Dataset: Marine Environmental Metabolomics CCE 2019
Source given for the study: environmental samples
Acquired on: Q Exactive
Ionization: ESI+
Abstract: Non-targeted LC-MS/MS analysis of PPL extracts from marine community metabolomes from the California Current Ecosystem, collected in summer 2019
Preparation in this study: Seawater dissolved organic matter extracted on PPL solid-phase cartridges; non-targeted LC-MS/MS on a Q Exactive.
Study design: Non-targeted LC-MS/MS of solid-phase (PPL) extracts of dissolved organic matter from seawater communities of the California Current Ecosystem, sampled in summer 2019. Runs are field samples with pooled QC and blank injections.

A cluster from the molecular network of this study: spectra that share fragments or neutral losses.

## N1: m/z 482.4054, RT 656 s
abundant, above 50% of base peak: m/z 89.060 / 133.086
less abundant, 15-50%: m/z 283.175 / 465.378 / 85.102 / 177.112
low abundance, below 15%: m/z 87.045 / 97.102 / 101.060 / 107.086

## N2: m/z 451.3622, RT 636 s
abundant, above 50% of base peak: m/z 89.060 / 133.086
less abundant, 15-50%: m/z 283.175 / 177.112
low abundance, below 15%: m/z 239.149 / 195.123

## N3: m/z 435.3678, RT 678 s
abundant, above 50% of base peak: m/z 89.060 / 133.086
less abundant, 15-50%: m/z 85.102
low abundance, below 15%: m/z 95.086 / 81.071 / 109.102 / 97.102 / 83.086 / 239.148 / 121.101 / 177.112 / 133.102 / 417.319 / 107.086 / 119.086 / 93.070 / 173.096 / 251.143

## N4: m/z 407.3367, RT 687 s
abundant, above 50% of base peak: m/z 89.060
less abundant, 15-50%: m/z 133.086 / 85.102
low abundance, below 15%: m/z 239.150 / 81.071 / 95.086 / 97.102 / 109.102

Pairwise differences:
N2 vs N4: delta m/z 44.025, +C2H4O
N3 vs N4: delta m/z 28.031, +C2H4
N1 vs N2: delta m/z 31.043, +CH5N

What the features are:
N4: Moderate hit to Laureth-5, C(COCCOCCOCCCCCCCCCCCC)OCCOCCO; C22H46O6 as [M+H]+. The formula is firmer than the structure. Branching and double-bond position are not determined by this spectrum. Compound class: Organic oxygen compounds > Organooxygen compounds.
N2: Assigned ions: 283.175 C12H27O7+, 195.123 C8H19O5+. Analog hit: Laureth-5 | CCCCCCCCCCCCOCCOCCOCCOCCOCCO | [M+H]+ | delta +44.0262 | +C2H4O. That gives C24H50O7 ([M+H]+). The link is tentative.
N3: Likely formula C24H50O6 ([M+H]+, ion C24H51O6+).
N1: Assigned ions: 87.045 C4H7O2+, 85.102 C6H13+. Likely formula C25H52O7 ([M+NH4]+, ion C25H56NO7+). Likely class: Organooxygen compounds.
